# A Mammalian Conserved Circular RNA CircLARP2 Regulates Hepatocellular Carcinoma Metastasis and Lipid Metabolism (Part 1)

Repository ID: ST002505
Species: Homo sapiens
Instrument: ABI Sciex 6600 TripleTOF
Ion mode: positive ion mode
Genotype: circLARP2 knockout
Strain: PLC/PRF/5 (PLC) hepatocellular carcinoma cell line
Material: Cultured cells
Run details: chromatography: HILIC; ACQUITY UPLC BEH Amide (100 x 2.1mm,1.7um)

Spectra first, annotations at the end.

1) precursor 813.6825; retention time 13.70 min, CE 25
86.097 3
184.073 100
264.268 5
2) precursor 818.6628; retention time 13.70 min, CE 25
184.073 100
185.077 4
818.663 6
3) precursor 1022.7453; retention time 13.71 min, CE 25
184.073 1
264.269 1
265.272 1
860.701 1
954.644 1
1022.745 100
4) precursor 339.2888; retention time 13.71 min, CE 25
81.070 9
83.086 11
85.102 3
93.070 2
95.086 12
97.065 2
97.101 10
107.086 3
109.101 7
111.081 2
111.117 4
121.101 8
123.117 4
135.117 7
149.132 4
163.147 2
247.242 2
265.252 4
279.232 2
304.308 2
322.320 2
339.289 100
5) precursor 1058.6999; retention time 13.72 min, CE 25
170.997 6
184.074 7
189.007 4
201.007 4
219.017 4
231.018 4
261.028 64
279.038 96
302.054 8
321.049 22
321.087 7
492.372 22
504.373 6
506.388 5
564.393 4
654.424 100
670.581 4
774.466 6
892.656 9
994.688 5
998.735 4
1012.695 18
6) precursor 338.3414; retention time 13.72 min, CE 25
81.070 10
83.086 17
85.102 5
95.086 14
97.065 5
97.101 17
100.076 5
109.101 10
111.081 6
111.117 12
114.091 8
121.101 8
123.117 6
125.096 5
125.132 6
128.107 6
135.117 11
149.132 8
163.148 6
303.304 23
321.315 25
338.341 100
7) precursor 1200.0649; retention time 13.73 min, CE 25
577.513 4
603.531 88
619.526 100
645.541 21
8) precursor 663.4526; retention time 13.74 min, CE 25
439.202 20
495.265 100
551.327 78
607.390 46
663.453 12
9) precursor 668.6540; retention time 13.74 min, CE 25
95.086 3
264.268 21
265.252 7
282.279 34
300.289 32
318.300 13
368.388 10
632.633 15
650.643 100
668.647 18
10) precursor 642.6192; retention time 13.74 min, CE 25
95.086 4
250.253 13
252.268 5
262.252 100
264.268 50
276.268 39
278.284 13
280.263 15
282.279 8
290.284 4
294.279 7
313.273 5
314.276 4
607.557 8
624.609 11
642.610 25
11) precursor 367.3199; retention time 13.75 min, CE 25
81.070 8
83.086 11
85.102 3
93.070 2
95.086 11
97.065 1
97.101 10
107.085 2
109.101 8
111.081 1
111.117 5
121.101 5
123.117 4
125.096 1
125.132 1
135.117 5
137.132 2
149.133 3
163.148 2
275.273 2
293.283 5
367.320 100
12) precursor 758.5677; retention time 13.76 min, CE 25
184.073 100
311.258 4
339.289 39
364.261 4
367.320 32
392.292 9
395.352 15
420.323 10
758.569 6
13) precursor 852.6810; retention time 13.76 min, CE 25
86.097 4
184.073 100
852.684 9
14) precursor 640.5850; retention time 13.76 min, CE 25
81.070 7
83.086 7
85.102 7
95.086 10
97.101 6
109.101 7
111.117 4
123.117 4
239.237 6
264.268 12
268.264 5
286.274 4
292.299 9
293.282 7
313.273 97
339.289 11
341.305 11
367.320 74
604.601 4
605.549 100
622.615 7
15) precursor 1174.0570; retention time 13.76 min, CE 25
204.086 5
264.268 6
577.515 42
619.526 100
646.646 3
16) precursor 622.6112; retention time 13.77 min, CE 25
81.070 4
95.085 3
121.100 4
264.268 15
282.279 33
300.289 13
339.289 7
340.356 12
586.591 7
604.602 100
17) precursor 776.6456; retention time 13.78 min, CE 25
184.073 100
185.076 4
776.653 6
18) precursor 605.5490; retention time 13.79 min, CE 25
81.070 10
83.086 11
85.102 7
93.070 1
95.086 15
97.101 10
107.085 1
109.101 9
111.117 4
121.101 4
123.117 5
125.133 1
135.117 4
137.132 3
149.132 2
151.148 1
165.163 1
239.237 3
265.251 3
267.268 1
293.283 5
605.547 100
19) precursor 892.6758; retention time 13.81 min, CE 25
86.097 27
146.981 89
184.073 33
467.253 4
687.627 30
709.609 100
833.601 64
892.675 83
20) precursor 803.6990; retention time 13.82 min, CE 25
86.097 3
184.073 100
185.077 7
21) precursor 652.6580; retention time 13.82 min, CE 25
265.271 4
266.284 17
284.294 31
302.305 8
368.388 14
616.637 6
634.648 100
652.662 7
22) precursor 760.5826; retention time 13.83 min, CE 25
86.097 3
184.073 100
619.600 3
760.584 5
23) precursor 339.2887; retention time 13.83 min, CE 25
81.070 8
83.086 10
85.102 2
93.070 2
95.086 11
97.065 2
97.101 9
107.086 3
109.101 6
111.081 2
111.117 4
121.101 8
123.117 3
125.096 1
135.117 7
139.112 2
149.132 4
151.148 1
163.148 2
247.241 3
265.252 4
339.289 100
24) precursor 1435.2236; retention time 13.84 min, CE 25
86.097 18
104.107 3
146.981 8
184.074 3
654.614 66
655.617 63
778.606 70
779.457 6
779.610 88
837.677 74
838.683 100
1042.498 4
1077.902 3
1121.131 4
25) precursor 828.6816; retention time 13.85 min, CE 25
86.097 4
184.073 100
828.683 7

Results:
1 (813.6825): Lipid: SM 42:2;O2 (C47H93N2O6P, [M+H]+).
Annotated peaks: 184.073 C5H15NO4P+; 264.268 C18H34N+
2 (818.6628): Lipid: PC 38:0 (C46H92NO8P, [M+H]+).
Annotated peaks: 184.073 C5H15NO4P+; 818.663 precursor
3 (1022.7453): Not annotated.
4 (339.2888): Composition C21H39O3+; not identified further. Likely class: Glycerolipids. May be an in-source fragment.
Annotated peaks: 81.070 C6H9+; 83.086 C6H11+; 85.102 C6H13+; 93.070 C7H9+; 95.086 C7H11+; 97.065 C6H9O+; 97.101 C7H13+; 107.086 C8H11+; 109.101 C8H13+; 111.081 C7H11O+; 111.117 C8H15+; 121.101 C9H13+; 123.117 C9H15+; 135.117 C10H15+; 149.132 C11H17+ (loss of C10H22O3); 163.147 C12H19+ (loss of C9H20O3); 247.242 C18H31+ (loss of C3H8O3); 265.252 C18H33O+ (loss of C3H6O2); 279.232 C18H31O2+ (loss of C3H8O); 339.289 precursor
5 (1058.6999): Not annotated.
6 (338.3414): Composition C22H44NO+; not identified further. Likely class: Fatty Acyls. May be an in-source fragment. Confidence 1.00.
Annotated peaks: 81.070 C6H9+; 83.086 C6H11+; 85.102 C6H13+; 95.086 C7H11+; 97.065 C6H9O+; 97.101 C7H13+; 100.076 C5H10NO+; 109.101 C8H13+; 111.081 C7H11O+; 111.117 C8H15+; 114.091 C6H12NO+; 121.101 C9H13+; 123.117 C9H15+; 125.096 C8H13O+; 125.132 C9H17+; 128.107 C7H14NO+; 135.117 C10H15+; 149.132 C11H17+ (loss of C11H27NO); 163.148 C12H19+ (loss of C10H25NO); 303.304 C22H39+ (loss of H2O + NH3); 321.315 C22H41O+ (loss of NH3); 338.341 precursor
7 (1200.0649): No annotation.
8 (663.4526): Neutral formula C42H63O4P ([M+H]+); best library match Tris(2,4-di-tert-butylphenyl)phosphate, SMILES CC(C)(C)c1ccc(OP(=O)(Oc2ccc(C(C)(C)C)cc2C(C)(C)C)Oc2ccc(C(C)(C)C)cc2C(C)(C)C)c(C(C)(C)C)c1. Class: Organic acids and derivatives > Organic phosphoric acids and derivatives.
Annotated peaks: 439.202 C26H32O4P+; 495.265 C30H40O4P+ (loss of C12H24); 551.327 C34H48O4P+ (loss of C8H16); 607.390 C38H56O4P+ (loss of C4H8); 663.453 precursor
9 (668.6540): Ion C42H86NO4+, likely [M+H]+ of C42H85NO4; structure open. Likely class: Sphingolipids.
Annotated peaks: 264.268 C18H34N+; 265.252 C18H33O+; 282.279 C18H36NO+; 300.289 C18H38NO2+; 318.300 C18H40NO3+; 368.388 C24H50NO+; 632.633 C42H82NO2+ (loss of 2 H2O); 650.643 C42H84NO3+ (loss of H2O)
10 (642.6192): [M+H-H2O]+ of Cer 43:3;O2, C43H81NO3 (rule-based lipid annotation).
Annotated peaks: 95.086 C7H11+; 250.253 C17H32N+; 252.268 C17H34N+; 262.252 C18H32N+; 264.268 C18H34N+; 276.268 C19H34N+; 278.284 C19H36N+; 280.263 C18H34NO+; 282.279 C18H36NO+; 294.279 C19H36NO+; 624.609 C43H78NO+ (loss of H2O)
11 (367.3199): Composition C23H43O3+; not identified further. Likely class: Glycerolipids.
Annotated peaks: 81.070 C6H9+; 83.086 C6H11+; 85.102 C6H13+; 93.070 C7H9+; 95.086 C7H11+; 97.065 C6H9O+; 97.101 C7H13+; 107.085 C8H11+; 109.101 C8H13+; 111.081 C7H11O+; 111.117 C8H15+; 121.101 C9H13+; 123.117 C9H15+; 125.096 C8H13O+; 125.132 C9H17+; 135.117 C10H15+; 137.132 C10H17+; 149.133 C11H17+; 163.148 C12H19+; 275.273 C20H35+ (loss of C3H8O3); 367.320 precursor
12 (758.5677): Ion C42H81NO8P+, likely [M+H]+ of C42H80NO8P; structure open. Likely class: Glycerophospholipids.
Annotated peaks: 184.073 C5H15NO4P+; 311.258 C19H35O3+; 339.289 C21H39O3+; 367.320 C23H43O3+; 392.292 C20H43NO4P+; 395.352 C25H47O3+; 420.323 C22H47NO4P+; 758.569 precursor
13 (852.6810): Level 3: PC O-42:4 | C50H94NO7P | [M+H]+.
Annotated peaks: 86.097 C5H12N+; 184.073 C5H15NO4P+; 852.684 precursor
14 (640.5850): Head-group and chain ions give diacylglycerol: DG 16:0_20:1, C39H74O5, [M+NH4]+.
Annotated peaks: 81.070 C6H9+; 83.086 C6H11+; 85.102 C6H13+; 95.086 C7H11+; 97.101 C7H13+; 109.101 C8H13+; 123.117 C9H15+; 239.237 C16H31O+; 264.268 C18H34N+; 268.264 C17H34NO+; 292.299 C20H38N+; 313.273 C19H37O3+; 339.289 C21H39O3+; 341.305 C21H41O3+; 367.320 C23H43O3+; 605.549 C39H73O4+ (loss of H2O + NH3)
15 (1174.0570): Unknown.
16 (622.6112): Ion C40H80NO3+, likely [M+H]+ of C40H79NO3; structure open. Likely class: Sphingolipids.
Annotated peaks: 81.070 C6H9+; 121.100 C9H13+; 264.268 C18H34N+; 282.279 C18H36NO+; 339.289 C21H39O3+; 586.591 C40H76NO+ (loss of 2 H2O); 604.602 C40H78NO2+ (loss of H2O)
17 (776.6456): No confident match or formula.
18 (605.5490): Composition C39H73O4+; not identified further. Likely class: Glycerolipids. Confidence 1.00.
Annotated peaks: 81.070 C6H9+; 83.086 C6H11+; 85.102 C6H13+; 93.070 C7H9+; 95.086 C7H11+; 97.101 C7H13+; 107.085 C8H11+; 109.101 C8H13+; 111.117 C8H15+; 121.101 C9H13+; 123.117 C9H15+; 125.133 C9H17+; 135.117 C10H15+; 137.132 C10H17+; 149.132 C11H17+; 151.148 C11H19+; 165.163 C12H21+; 239.237 C16H31O+; 267.268 C18H35O+; 605.547 precursor
19 (892.6758): Ion C50H96NNaO8P+, likely [M+Na]+ of C50H96NO8P; structure open. Likely class: Glycerophospholipids. Confidence 0.98.
Annotated peaks: 86.097 C5H12N+; 146.981 C2H5NaO4P+; 467.253 C23H41NaO6P+; 833.601 C47H87NaO8P+ (loss of C3H9N); 892.675 precursor
20 (803.6990): Ion C46H96N2O6P+, likely [M+H]+ of C46H95N2O6P; structure open. Likely class: Sphingolipids. Confidence 0.98.
Annotated peaks: 184.073 C5H15NO4P+
21 (652.6580): Composition C42H86NO3+; not identified further. Likely class: Sphingolipids.
Annotated peaks: 266.284 C18H36N+; 284.294 C18H38NO+; 302.305 C18H40NO2+; 368.388 C24H50NO+; 634.648 C42H84NO2+ (loss of H2O); 652.662 precursor
22 (760.5826): Ion C42H83NO8P+, likely [M+H]+ of C42H82NO8P; structure open. Likely class: Glycerophospholipids.
Annotated peaks: 184.073 C5H15NO4P+; 760.584 precursor
23 (339.2887): Composition C21H39O3+; not identified further. Likely class: Glycerolipids. May be an in-source fragment.
Annotated peaks: 81.070 C6H9+; 83.086 C6H11+; 85.102 C6H13+; 93.070 C7H9+; 95.086 C7H11+; 97.065 C6H9O+; 97.101 C7H13+; 107.086 C8H11+; 109.101 C8H13+; 111.081 C7H11O+; 111.117 C8H15+; 121.101 C9H13+; 123.117 C9H15+; 125.096 C8H13O+; 135.117 C10H15+; 139.112 C9H15O+; 149.132 C11H17+ (loss of C10H22O3); 151.148 C11H19+ (loss of C10H20O3); 163.148 C12H19+ (loss of C9H20O3); 247.241 C18H31+ (loss of C3H8O3); 265.252 C18H33O+ (loss of C3H6O2); 339.289 precursor
24 (1435.2236): Not annotated.
25 (828.6816): Level 3: PC O-40:2 | C48H94NO7P | [M+H]+.
Annotated peaks: 184.073 C5H15NO4P+; 828.683 precursor
